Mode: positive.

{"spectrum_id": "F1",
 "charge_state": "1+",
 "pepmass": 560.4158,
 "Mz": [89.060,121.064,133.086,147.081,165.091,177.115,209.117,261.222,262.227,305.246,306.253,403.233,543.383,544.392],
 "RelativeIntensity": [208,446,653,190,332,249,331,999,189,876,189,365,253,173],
 "ann": ["","C8H9O+","","","C10H13O2+","C11H15NO+•","C12H17O3+","C18H29O+","","C20H33O2+","","C20H35O8+","",""]}
-> Composition C30H58NO8+; not identified further. RT 7.9 min.

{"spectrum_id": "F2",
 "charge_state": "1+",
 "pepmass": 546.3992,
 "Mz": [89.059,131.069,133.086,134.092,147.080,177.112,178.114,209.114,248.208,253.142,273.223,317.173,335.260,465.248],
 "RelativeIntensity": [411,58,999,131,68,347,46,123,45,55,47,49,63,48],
 "ann": ["","C6H11O3+","","","C10H11O+","","","","","C14H21O4+","","","",""]}
-> Ion C29H56NO8+, likely [M+NH4]+ of C29H52O8; structure open. RT 7.1 min.
Structure candidates for C29H52O8 [M+NH4]+, most likely first: CCCCCCC(C)(C)c1ccc(OCCOCCOCCOCCOCCOCCOCCO)cc1, p=31% | CCCCCCCCCc1ccc(OCCOCCOCCOCCOCCOCCOCCO)cc1, p=23% | not listed, p=46%

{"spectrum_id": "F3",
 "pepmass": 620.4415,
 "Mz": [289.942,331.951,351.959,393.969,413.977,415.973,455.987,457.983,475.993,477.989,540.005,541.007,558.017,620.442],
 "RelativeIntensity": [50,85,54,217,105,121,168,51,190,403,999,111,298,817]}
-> No confident match or formula. RT 8.1 min.

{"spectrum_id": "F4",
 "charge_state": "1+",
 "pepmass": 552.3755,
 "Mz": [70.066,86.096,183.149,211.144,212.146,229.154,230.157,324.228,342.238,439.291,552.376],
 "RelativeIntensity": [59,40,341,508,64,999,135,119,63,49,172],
 "ann": ["C4H8N+","C5H12N+","C10H19N2O+","C11H19N2O2+","","C11H21N2O3+","","C17H30N3O3+","C17H32N3O4+","C22H39N4O5+","C28H50N5O6+ precursor"]}
-> Ion C28H50N5O6+, likely [M+H]+ of C28H49N5O6; structure open. RT 4.5 min.
Structure candidates for C28H49N5O6 [M+H]+, most likely first: CC(C)CC(N)C(=O)N1CCCC1C(=O)NC(CC(C)C)C(=O)N1CCCC1C(=O)NC(CC(C)C)C(=O)O, p=33% | CCC(C)C(N)C(=O)N1CCCC1C(=O)NC(C(=O)N1CCCC1C(=O)NC(C(=O)O)C(C)CC)C(C)CC (in silico), p=10% | not listed, p=57%

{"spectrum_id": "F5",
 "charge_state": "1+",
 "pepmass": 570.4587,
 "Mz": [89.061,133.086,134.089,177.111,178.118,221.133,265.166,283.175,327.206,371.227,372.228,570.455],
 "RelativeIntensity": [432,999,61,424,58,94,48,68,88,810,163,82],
 "ann": ["","C6H13O3+","","C8H17O4+","","C17H17+","","C12H27O7+","","C16H35O9+","","C29H64NO9+ precursor"]}
-> Ion C29H64NO9+, likely [M+NH4]+ of C29H60O9; structure open. Class: Organooxygen compounds. RT 8.1 min.
Structure candidates for C29H60O9 [M+NH4]+, most likely first: CCCCCCCCCCCC(C)OCCOCCOCCOCCOCCOCCOCCOCCO, p=26% | CCCCCCCCCCCCCOCCOCCOCCOCCOCCOCCOCCOCCO, p=14% | CCCCCCCCCCC(CC)OCCOCCOCCOCCOCCOCCOCCOCCO (in silico), p=4% | CCCCCCC(CCCCCC)OCCOCCOCCOCCOCCOCCOCCOCCO (in silico), p=3% | not listed, p=53%

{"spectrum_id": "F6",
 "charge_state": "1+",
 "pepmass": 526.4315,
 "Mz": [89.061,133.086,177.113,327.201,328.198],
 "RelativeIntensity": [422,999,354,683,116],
 "ann": ["","","","C14H31O8+",""]}
-> Ion C27H60NO8+, likely [M+NH4]+ of C27H56O8; structure open. RT 8.2 min.
Structure candidates for C27H56O8 [M+NH4]+, most likely first: CCCCCCCCCCCCCOCCOCCOCCOCCOCCOCCOCCO, p=19% | CCCCCCCCCCCC(C)OCCOCCOCCOCCOCCOCCOCCO (in silico), p=10% | not listed, p=71%

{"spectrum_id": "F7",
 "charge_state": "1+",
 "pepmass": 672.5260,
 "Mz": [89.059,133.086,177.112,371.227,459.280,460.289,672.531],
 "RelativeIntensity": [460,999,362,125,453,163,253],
 "ann": ["C4H9O2+","C6H13O3+","C8H17O4+","C16H35O9+","C20H43O11+","","C34H74NO11+ precursor"]}
-> Ion C34H74NO11+, likely [M+NH4]+ of C34H70O11; structure open. RT 8.5 min.
Structure candidates for C34H70O11 [M+NH4]+, most likely first: CCCCCCCCCCCCCCOCCOCCOCCOCCOCCOCCOCCOCCOCCOCCO, p=28% | CCCCCCCCCCCCC(C)OCCOCCOCCOCCOCCOCCOCCOCCOCCOCCO (in silico), p=5% | not listed, p=67%

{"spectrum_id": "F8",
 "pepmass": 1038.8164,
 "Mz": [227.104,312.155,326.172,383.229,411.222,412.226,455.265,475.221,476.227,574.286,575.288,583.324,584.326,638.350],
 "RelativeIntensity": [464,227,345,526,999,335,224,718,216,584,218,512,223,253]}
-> No annotation. RT 5.6 min.

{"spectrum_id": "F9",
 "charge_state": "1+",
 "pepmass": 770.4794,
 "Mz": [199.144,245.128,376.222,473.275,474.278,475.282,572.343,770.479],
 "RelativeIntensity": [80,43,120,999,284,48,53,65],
 "ann": ["C10H19N2O2+","C14H17N2O2+","C20H30N3O4+","C25H37N4O5+","","","C30H46N5O6+","C40H64N7O8+ precursor"]}
-> Ion C40H64N7O8+, likely [M+H]+ of C40H63N7O8; structure open. RT 4.8 min.
Structure candidates for C40H63N7O8 [M+H]+, most likely first: CC(C)CC(NC(=O)C(Cc1ccccc1)NC(=O)C1CCCN1C(=O)C1CCCN1C(=O)C(NC(=O)C(NC(=O)C(N)C(C)C)C(C)C)C(C)C)C(=O)O (in silico), p=15% | not listed, p=85%

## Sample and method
Source given for the study: food metagenome
Acquired on: maXis
This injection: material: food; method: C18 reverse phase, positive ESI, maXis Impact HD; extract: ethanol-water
Data set: GFOP - Food - Plate1-26;28
Tags: Food, Global FoodOmics, GFOP, Beverage
Accession: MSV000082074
